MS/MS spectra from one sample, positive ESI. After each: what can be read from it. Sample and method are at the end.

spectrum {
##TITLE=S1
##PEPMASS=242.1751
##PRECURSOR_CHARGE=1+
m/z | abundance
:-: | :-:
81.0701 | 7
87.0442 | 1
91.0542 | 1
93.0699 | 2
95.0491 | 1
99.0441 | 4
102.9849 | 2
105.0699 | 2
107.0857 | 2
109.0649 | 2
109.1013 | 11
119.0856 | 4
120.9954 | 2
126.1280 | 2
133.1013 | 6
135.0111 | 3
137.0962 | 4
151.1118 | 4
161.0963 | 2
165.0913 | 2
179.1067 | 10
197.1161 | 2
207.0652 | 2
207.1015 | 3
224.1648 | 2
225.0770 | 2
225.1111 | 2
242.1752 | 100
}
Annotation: Ion formula C13H24NO3+; adduct and structure open. Confidence 0.99. tR 1.9 min.
Peak formulas, by exact mass: 81.0701 C6H9+ | 87.0442 C4H7O2+ | 91.0542 C7H7+ | 93.0699 C7H9+ | 95.0491 C6H7O+ | 99.0441 C5H7O2+ | 105.0699 C8H9+ | 107.0857 C8H11+ | 109.0649 C7H9O+ | 109.1013 C8H13+ | 119.0856 C9H11+ | 126.1280 C8H16N+ | 151.1118 C10H15O+ (C3H9NO2 lost) | 161.0963 C11H13O+ (C2H11NO2 lost) | 179.1067 C11H15O2+ (C2H9NO lost) | 224.1648 C13H22NO2+ (H2O lost) | 242.1752 precursor

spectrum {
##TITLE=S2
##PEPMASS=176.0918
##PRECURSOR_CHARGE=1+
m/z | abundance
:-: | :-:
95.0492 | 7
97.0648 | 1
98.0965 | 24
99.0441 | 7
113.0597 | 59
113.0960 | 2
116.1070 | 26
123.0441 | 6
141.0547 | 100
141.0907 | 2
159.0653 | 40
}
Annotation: Ion formula C7H14NO4+; adduct and structure open. Confidence 1.00. tR 1.8 min.
Peak formulas, by exact mass: 95.0492 C6H7O+ (CH7NO3 lost) | 99.0441 C5H7O2+ (C2H7NO2 lost) | 113.0597 C6H9O2+ (CH5NO2 lost) | 123.0441 C7H7O2+ (2 H2O + NH3 lost) | 141.0547 C7H9O3+ (H2O + NH3 lost) | 159.0653 C7H11O4+ (NH3 lost)

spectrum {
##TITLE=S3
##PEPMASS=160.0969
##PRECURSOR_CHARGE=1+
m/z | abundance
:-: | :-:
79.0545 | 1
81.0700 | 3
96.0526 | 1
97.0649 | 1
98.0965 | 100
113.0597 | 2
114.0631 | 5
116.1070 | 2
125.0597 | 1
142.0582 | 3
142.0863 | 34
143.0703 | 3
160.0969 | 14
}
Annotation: C7H14NO3+; most likely C7H13NO3 as [M+H]+. No structure assigned. Confidence 0.92. tR 1.9 min.
Ranked candidates for C7H13NO3 [M+H]+: 0.10 7-amino-3-oxoheptanoic acid, NCCCCC(=O)CC(=O)O | 0.90 other
Peak formulas, by exact mass: 98.0965 C6H12N+ (CH2O3 lost) | 142.0863 C7H12NO2+ (H2O lost) | 160.0969 precursor

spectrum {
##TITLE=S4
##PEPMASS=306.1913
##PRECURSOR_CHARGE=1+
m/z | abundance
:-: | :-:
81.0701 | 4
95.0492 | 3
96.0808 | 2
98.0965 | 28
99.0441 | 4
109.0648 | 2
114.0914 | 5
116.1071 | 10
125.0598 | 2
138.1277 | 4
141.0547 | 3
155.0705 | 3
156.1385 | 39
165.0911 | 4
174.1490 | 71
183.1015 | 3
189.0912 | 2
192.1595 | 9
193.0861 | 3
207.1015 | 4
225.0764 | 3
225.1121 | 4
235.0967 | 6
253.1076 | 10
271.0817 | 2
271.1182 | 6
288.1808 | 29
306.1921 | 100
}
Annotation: C14H28NO6+; most likely C14H27NO6 as [M+H]+. No structure assigned. Confidence 0.71. tR 2.0 min.
Peak formulas, by exact mass: 81.0701 C6H9+ | 95.0492 C6H7O+ | 98.0965 C6H12N+ | 99.0441 C5H7O2+ | 114.0914 C6H12NO+ | 116.1071 C6H14NO+ | 138.1277 C9H16N+ | 141.0547 C7H9O3+ | 155.0705 C8H11O3+ | 156.1385 C9H18NO+ | 174.1490 C9H20NO2+ | 192.1595 C9H22NO3+ | 193.0861 C11H13O3+ | 207.1015 C12H15O3+ (C2H13NO3 lost) | 225.1121 C12H17O4+ (C2H11NO2 lost) | 288.1808 C14H26NO5+ (H2O lost) | 306.1921 precursor

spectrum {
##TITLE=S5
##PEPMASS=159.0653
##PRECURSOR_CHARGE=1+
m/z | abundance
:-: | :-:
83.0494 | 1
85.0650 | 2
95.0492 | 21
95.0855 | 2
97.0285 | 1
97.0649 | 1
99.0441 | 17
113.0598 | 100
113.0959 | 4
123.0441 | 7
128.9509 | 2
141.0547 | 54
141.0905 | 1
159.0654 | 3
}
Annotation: C7H11O4+; most likely C7H10O4 as [M+H]+. No structure assigned. Confidence 0.95. tR 1.9 min.
Peak formulas, by exact mass: 95.0492 C6H7O+ (CH2O2 + H2O lost) | 99.0441 C5H7O2+ (C2H4O2 lost) | 113.0598 C6H9O2+ (CH2O2 lost) | 123.0441 C7H7O2+ (2 H2O lost) | 141.0547 C7H9O3+ (H2O lost) | 159.0654 precursor

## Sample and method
Source given for the study: environmental samples
Mass spectrometer: Q Exactive
Study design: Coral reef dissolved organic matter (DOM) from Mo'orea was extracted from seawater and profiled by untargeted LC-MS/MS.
Setting: coral reef, Mo'orea
Material: seawater DOM (PPL extract)
Method: Q Exactive LC-MS/MS, PPL extract
Project: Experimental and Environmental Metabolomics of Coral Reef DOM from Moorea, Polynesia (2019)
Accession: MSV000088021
